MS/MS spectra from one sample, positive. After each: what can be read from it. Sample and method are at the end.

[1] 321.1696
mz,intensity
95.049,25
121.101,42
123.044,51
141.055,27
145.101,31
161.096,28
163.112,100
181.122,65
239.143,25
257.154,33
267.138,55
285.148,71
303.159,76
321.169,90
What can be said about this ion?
C18H25O5+; most likely C18H24O5 as [M+H]+. No structure assigned. Confidence 0.97. Eluted at 230 s.
Peak formulas, by exact mass: 321.169: C18H25O5+ (precursor); 303.159: C18H23O4+; 285.148: C18H21O3+; 267.138: C18H19O2+; 257.154: C17H21O2+; 239.143: C17H19O+; 181.122: C11H17O2+; 163.112: C11H15O+; 161.096: C11H13O+; 145.101: C11H13+; 141.055: C7H9O3+; 123.044: C7H7O2+; 121.101: C9H13+; 95.049: C6H7O+
Possible structures for C18H24O5 [M+H]+ (probability): CC12CCC3C(CCC4(O)C(O)C(=O)C=CC34O)C1CCC2=O: 4%; Tricycloalternarene L, CC(CCC(=O)O)C1=CCC2(C)OC3=C(CC12)C(=O)CCC3O: 3%; Tricycloalternarene a, CC(CCC(=O)O)C1=CCC2(C)OC3=C(CC12)C(=O)C(O)CC3: 3%; none of these: 90%

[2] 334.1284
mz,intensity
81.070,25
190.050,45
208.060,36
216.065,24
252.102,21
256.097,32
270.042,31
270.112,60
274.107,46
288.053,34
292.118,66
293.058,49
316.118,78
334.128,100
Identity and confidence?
C17H20NO6+; most likely C17H19NO6 as [M+H]+. No structure assigned. Confidence 0.90. Eluted at 231 s.
Peak formulas, by exact mass: 334.128: C17H20NO6+ (precursor); 316.118: C17H18NO5+; 292.118: C15H18NO5+; 274.107: C15H16NO4+; 270.112: C16H16NO3+; 256.097: C15H14NO3+; 252.102: C16H14NO2+; 216.065: C12H10NO3+; 208.060: C10H10NO4+; 190.050: C10H8NO3+; 81.070: C6H9+

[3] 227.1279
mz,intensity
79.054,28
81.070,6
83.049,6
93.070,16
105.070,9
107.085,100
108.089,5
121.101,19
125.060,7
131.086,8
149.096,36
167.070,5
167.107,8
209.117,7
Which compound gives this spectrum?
The ion is C12H19O4+. Confidence 1.00. Eluted at 232 s.
Peak formulas, by exact mass: 209.117: C12H17O3+; 167.107: C10H15O2+; 167.070: C9H11O3+; 149.096: C10H13O+; 131.086: C10H11+; 125.060: C7H9O2+; 121.101: C9H13+; 107.085: C8H11+; 105.070: C8H9+; 93.070: C7H9+; 83.049: C5H7O+; 81.070: C6H9+; 79.054: C6H7+

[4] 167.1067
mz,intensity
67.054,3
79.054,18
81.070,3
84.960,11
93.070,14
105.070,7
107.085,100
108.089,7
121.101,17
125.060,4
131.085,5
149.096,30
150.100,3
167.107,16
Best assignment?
The ion is C10H15O2+. Confidence 1.00. Eluted at 232 s.
Peak formulas, by exact mass: 167.107: C10H15O2+ (precursor); 149.096: C10H13O+; 131.085: C10H11+; 121.101: C9H13+; 107.085: C8H11+; 105.070: C8H9+; 93.070: C7H9+; 79.054: C6H7+

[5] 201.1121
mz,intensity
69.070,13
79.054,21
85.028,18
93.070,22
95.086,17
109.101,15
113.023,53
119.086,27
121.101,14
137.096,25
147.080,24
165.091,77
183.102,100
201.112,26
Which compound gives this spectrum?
The ion is C10H17O4+. Confidence 1.00. Eluted at 232 s.
Peak formulas, by exact mass: 201.112: C10H17O4+ (precursor); 183.102: C10H15O3+; 165.091: C10H13O2+; 147.080: C10H11O+; 137.096: C9H13O+; 121.101: C9H13+; 119.086: C9H11+; 113.023: C5H5O3+; 109.101: C8H13+; 95.086: C7H11+; 93.070: C7H9+; 85.028: C4H5O2+; 79.054: C6H7+; 69.070: C5H9+

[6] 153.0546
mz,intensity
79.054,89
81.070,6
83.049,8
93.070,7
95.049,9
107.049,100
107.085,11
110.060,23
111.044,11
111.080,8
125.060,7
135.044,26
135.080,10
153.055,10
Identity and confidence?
The ion is C8H9O3+. Confidence 1.00. Eluted at 233 s.
Peak formulas, by exact mass: 153.055: C8H9O3+ (precursor); 135.044: C8H7O2+; 125.060: C7H9O2+; 111.044: C6H7O2+; 107.049: C7H7O+; 95.049: C6H7O+; 83.049: C5H7O+; 81.070: C6H9+; 79.054: C6H7+

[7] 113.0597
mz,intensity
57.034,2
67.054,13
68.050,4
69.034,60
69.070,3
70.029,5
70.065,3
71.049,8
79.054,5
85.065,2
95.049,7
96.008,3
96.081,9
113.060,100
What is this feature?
The ion is C6H9O2+. Confidence 1.00. Eluted at 233 s.
Peak formulas, by exact mass: 113.060: C6H9O2+ (precursor); 95.049: C6H7O+; 71.049: C4H7O+; 69.070: C5H9+; 69.034: C4H5O+; 67.054: C5H7+
Possible structures for C6H10O3 [M+H-H2O]+ (probability): (Hydroxyethyl)methacrylate, C=C(C)C(=O)OCCO: 14%; none of these: 86%

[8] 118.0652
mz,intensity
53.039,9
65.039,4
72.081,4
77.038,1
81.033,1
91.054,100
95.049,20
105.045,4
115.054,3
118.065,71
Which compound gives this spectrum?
The ion is C8H8N+. Confidence 1.00. Eluted at 234 s.
Peak formulas, by exact mass: 118.065: C8H8N+ (precursor); 91.054: C7H7+; 65.039: C5H5+; 53.039: C4H5+

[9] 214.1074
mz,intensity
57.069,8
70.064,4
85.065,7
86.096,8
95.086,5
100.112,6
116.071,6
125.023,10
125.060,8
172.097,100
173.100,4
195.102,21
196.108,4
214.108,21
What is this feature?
The ion is C10H16NO4+. Confidence 1.00. Eluted at 234 s.
Peak formulas, by exact mass: 214.108: C10H16NO4+ (precursor); 172.097: C8H14NO3+; 125.060: C7H9O2+; 125.023: C6H5O3+; 116.071: C5H10NO2+; 100.112: C6H14N+; 95.086: C7H11+; 86.096: C5H12N+; 85.065: C5H9O+; 70.064: C4H8N+; 57.069: C4H9+

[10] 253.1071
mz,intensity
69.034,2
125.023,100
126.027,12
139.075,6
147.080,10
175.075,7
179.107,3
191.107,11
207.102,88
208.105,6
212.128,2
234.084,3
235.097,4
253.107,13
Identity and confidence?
The ion is C13H17O5+. Confidence 1.00. Eluted at 238 s.
Peak formulas, by exact mass: 253.107: C13H17O5+ (precursor); 235.097: C13H15O4+; 207.102: C12H15O3+; 191.107: C12H15O2+; 175.075: C11H11O2+; 147.080: C10H11O+; 139.075: C8H11O2+; 125.023: C6H5O3+

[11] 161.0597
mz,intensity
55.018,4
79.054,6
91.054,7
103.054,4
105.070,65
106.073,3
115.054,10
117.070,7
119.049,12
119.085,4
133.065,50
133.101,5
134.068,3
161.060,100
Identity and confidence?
The ion is C10H9O2+. May be an in-source fragment. Confidence 1.00. Eluted at 239 s.
Peak formulas, by exact mass: 161.060: C10H9O2+ (precursor); 133.065: C9H9O+; 119.049: C8H7O+; 117.070: C9H9+; 115.054: C9H7+; 105.070: C8H9+; 103.054: C8H7+; 91.054: C7H7+; 79.054: C6H7+; 55.018: C3H3O+

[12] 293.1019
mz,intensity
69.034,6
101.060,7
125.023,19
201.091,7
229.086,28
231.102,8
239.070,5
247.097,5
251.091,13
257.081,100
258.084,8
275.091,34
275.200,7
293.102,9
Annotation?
C15H16O6, [M+H]+: Altenuene or an isomer (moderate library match). COc1cc(O)c2c(c1)C1=CC(O)C(O)CC1(C)OC2=O. Eluted at 239 s.
Peak formulas, by exact mass: 293.102: C15H17O6+ (precursor); 275.091: C15H15O5+; 257.081: C15H13O4+; 247.097: C14H15O4+; 239.070: C15H11O3+; 231.102: C14H15O3+; 229.086: C14H13O3+; 69.034: C4H5O+

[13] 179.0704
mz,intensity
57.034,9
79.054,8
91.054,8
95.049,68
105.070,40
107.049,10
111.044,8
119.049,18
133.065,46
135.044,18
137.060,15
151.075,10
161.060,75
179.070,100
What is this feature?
The ion is C10H11O3+. Confidence 1.00. Eluted at 240 s.
Peak formulas, by exact mass: 179.070: C10H11O3+ (precursor); 161.060: C10H9O2+; 151.075: C9H11O2+; 137.060: C8H9O2+; 135.044: C8H7O2+; 133.065: C9H9O+; 119.049: C8H7O+; 111.044: C6H7O2+; 107.049: C7H7O+; 105.070: C8H9+; 95.049: C6H7O+; 91.054: C7H7+; 79.054: C6H7+; 57.034: C3H5O+

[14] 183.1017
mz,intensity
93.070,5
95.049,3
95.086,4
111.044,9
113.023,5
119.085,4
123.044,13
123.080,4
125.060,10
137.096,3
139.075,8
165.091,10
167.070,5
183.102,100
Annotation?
The ion is C10H15O3+. Confidence 1.00. Eluted at 241 s.
Peak formulas, by exact mass: 183.102: C10H15O3+ (precursor); 167.070: C9H11O3+; 165.091: C10H13O2+; 139.075: C8H11O2+; 137.096: C9H13O+; 125.060: C7H9O2+; 123.080: C8H11O+; 123.044: C7H7O2+; 119.085: C9H11+; 113.023: C5H5O3+; 111.044: C6H7O2+; 95.086: C7H11+; 95.049: C6H7O+; 93.070: C7H9+

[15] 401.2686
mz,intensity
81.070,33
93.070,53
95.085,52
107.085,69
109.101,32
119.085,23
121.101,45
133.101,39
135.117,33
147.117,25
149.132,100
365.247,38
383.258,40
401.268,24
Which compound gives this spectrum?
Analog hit: terpestacin | CC1=CCC2(C)C(=O)C(O)=C(C(C)CO)C2CC=C(C)C(O)CCC(C)=CCC1 | [M+H-H2O]+ | delta +15.9949 | +O. That gives C25H37O4+. The scaffold is a hypothesis. Eluted at 241 s.
Peak formulas, by exact mass: 401.268: C25H37O4+ (precursor); 383.258: C25H35O3+; 365.247: C25H33O2+; 149.132: C11H17+; 147.117: C11H15+; 135.117: C10H15+; 133.101: C10H13+; 121.101: C9H13+; 119.085: C9H11+; 109.101: C8H13+; 107.085: C8H11+; 95.085: C7H11+; 93.070: C7H9+; 81.070: C6H9+

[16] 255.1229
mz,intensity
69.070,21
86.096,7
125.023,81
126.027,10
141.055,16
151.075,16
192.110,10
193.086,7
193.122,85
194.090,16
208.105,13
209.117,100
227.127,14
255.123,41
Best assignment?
C13H19O5+; most likely C13H18O5 as [M+H]+. No structure assigned. Confidence 0.77. Eluted at 243 s.
Peak formulas, by exact mass: 255.123: C13H19O5+ (precursor); 227.127: C12H19O4+; 209.117: C12H17O3+; 193.122: C12H17O2+; 193.086: C11H13O3+; 151.075: C9H11O2+; 141.055: C7H9O3+; 125.023: C6H5O3+; 69.070: C5H9+

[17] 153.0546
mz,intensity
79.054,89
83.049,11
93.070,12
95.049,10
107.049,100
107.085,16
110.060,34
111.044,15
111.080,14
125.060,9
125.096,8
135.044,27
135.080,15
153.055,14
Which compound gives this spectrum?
The ion is C8H9O3+. Confidence 1.00. Eluted at 243 s.
Peak formulas, by exact mass: 153.055: C8H9O3+ (precursor); 135.044: C8H7O2+; 125.060: C7H9O2+; 111.044: C6H7O2+; 107.049: C7H7O+; 95.049: C6H7O+; 83.049: C5H7O+; 79.054: C6H7+

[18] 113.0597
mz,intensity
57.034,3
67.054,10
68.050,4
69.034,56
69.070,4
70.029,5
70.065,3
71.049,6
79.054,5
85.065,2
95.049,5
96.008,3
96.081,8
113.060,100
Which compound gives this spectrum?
The ion is C6H9O2+. Confidence 1.00. Eluted at 244 s.
Peak formulas, by exact mass: 113.060: C6H9O2+ (precursor); 95.049: C6H7O+; 71.049: C4H7O+; 69.070: C5H9+; 69.034: C4H5O+; 67.054: C5H7+; 57.034: C3H5O+
Possible structures for C6H10O3 [M+H-H2O]+ (probability): (Hydroxyethyl)methacrylate, C=C(C)C(=O)OCCO: 14%; none of these: 86%

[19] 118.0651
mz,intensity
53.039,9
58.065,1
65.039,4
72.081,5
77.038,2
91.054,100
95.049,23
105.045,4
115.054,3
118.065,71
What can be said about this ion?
The ion is C8H8N+. Confidence 1.00. Eluted at 244 s.
Peak formulas, by exact mass: 91.054: C7H7+; 53.039: C4H5+

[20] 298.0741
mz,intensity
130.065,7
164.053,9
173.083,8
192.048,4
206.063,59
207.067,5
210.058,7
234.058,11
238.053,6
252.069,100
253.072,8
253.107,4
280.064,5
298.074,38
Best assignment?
C13H16NO5S+; most likely C13H15NO5S as [M+H]+. No structure assigned. Confidence 0.90. Eluted at 244 s.
Peak formulas, by exact mass: 298.074: C13H16NO5S+ (precursor); 280.064: C13H14NO4S+; 252.069: C12H14NO3S+; 238.053: C11H12NO3S+; 234.058: C12H12NO2S+; 210.058: C10H12NO2S+; 206.063: C11H12NOS+; 192.048: C10H10NOS+; 164.053: C9H10NS+; 130.065: C9H8N+

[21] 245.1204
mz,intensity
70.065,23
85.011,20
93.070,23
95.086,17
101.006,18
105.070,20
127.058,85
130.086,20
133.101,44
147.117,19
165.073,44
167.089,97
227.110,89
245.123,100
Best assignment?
No annotation. Eluted at 245 s.

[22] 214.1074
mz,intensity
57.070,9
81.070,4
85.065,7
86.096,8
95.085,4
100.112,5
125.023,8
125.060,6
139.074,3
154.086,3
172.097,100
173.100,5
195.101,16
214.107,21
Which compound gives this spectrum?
The ion is C10H16NO4+. Confidence 1.00. Eluted at 245 s.
Peak formulas, by exact mass: 214.107: C10H16NO4+ (precursor); 172.097: C8H14NO3+; 125.060: C7H9O2+; 125.023: C6H5O3+; 100.112: C6H14N+; 86.096: C5H12N+; 85.065: C5H9O+; 57.070: C4H9+

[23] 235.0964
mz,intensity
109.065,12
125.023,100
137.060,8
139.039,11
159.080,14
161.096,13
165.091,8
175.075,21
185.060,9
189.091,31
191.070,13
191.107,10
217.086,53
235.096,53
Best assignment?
The ion is C13H15O4+. Confidence 1.00. Eluted at 247 s.
Peak formulas, by exact mass: 235.096: C13H15O4+ (precursor); 217.086: C13H13O3+; 191.107: C12H15O2+; 191.070: C11H11O3+; 189.091: C12H13O2+; 185.060: C12H9O2+; 175.075: C11H11O2+; 165.091: C10H13O2+; 161.096: C11H13O+; 159.080: C11H11O+; 139.039: C7H7O3+; 137.060: C8H9O2+; 125.023: C6H5O3+; 109.065: C7H9O+

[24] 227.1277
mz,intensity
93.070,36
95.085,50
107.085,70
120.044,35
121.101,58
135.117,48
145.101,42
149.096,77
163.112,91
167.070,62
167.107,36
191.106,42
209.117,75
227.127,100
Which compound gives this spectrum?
The ion is best explained as C12H19O4+. Eluted at 247 s.
Peak formulas, by exact mass: 227.127: C12H19O4+ (precursor); 209.117: C12H17O3+; 191.106: C12H15O2+; 167.107: C10H15O2+; 167.070: C9H11O3+; 163.112: C11H15O+; 149.096: C10H13O+; 145.101: C11H13+; 135.117: C10H15+; 121.101: C9H13+; 107.085: C8H11+; 95.085: C7H11+; 93.070: C7H9+

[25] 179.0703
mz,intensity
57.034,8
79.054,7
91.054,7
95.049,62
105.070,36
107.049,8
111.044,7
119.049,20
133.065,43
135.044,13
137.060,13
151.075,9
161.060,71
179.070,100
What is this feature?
C10H11O3+; most likely C10H10O3 as [M+H]+. No structure assigned. Confidence 0.86. Eluted at 251 s.
Peak formulas, by exact mass: 179.070: C10H11O3+ (precursor); 161.060: C10H9O2+; 151.075: C9H11O2+; 137.060: C8H9O2+; 135.044: C8H7O2+; 133.065: C9H9O+; 119.049: C8H7O+; 111.044: C6H7O2+; 107.049: C7H7O+; 105.070: C8H9+; 95.049: C6H7O+; 91.054: C7H7+; 79.054: C6H7+; 57.034: C3H5O+

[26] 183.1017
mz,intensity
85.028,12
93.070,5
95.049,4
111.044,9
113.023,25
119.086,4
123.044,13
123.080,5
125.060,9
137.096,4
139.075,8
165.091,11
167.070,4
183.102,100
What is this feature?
The ion is C10H15O3+. Confidence 1.00. Eluted at 251 s.
Peak formulas, by exact mass: 183.102: C10H15O3+ (precursor); 167.070: C9H11O3+; 165.091: C10H13O2+; 139.075: C8H11O2+; 137.096: C9H13O+; 125.060: C7H9O2+; 123.080: C8H11O+; 123.044: C7H7O2+; 119.086: C9H11+; 113.023: C5H5O3+; 111.044: C6H7O2+; 95.049: C6H7O+; 93.070: C7H9+; 85.028: C4H5O2+

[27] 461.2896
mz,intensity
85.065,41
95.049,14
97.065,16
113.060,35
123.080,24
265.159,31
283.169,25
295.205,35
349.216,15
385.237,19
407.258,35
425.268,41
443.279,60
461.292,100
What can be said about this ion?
The ion is C27H41O6+. Confidence 1.00. Eluted at 252 s.
Peak formulas, by exact mass: 461.292: C27H41O6+ (precursor); 443.279: C27H39O5+; 425.268: C27H37O4+; 407.258: C27H35O3+; 385.237: C24H33O4+; 349.216: C24H29O2+; 295.205: C21H27O+; 283.169: C19H23O2+; 123.080: C8H11O+; 113.060: C6H9O2+; 97.065: C6H9O+; 95.049: C6H7O+; 85.065: C5H9O+

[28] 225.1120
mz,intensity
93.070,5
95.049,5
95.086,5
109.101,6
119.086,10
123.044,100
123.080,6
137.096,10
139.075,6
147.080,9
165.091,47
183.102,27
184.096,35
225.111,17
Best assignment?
C12H17O4+; most likely C12H16O4 as [M+H]+. No structure assigned. Confidence 0.95. Eluted at 252 s.
Peak formulas, by exact mass: 225.111: C12H17O4+ (precursor); 183.102: C10H15O3+; 165.091: C10H13O2+; 147.080: C10H11O+; 139.075: C8H11O2+; 137.096: C9H13O+; 123.080: C8H11O+; 123.044: C7H7O2+; 119.086: C9H11+; 109.101: C8H13+; 95.086: C7H11+; 95.049: C6H7O+; 93.070: C7H9+

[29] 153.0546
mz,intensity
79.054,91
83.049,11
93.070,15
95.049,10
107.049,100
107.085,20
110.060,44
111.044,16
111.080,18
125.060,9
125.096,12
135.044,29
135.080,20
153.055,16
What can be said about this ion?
C8H9O3+; most likely C8H8O3 as [M+H]+. No structure assigned. Confidence 0.96. Eluted at 254 s.
Peak formulas, by exact mass: 153.055: C8H9O3+ (precursor); 135.044: C8H7O2+; 125.060: C7H9O2+; 111.044: C6H7O2+; 107.049: C7H7O+; 95.049: C6H7O+; 83.049: C5H7O+; 79.054: C6H7+
Possible structures for C8H8O3 [M+H]+ (probability): 6,8a-dihydro-4aH-pyrano[3,2-b]pyran-2-one, O=C1C=CC2OCC=CC2O1: 6%; CC1OC1C=C1C=CC(=O)O1 (in silico): 6%; 5-[(E)-4-hydroxybut-2-enylidene]furan-2-one, O=C1C=CC(=CC=CCO)O1: 3%; none of these: 85%

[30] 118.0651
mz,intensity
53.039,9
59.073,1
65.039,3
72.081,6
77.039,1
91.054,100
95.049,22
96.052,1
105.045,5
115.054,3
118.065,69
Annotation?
The ion is C8H8N+. Confidence 1.00. Eluted at 255 s.
Peak formulas, by exact mass: 118.065: C8H8N+ (precursor); 91.054: C7H7+; 53.039: C4H5+

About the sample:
Organism: Alternaria
Mass spectrometer: Q Exactive
Preparation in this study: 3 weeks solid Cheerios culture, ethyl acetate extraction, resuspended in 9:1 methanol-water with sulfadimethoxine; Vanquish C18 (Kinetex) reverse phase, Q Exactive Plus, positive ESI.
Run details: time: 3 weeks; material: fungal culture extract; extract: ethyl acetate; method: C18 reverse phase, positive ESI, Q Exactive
Project: Chemical and Genetic Fungal Diversity
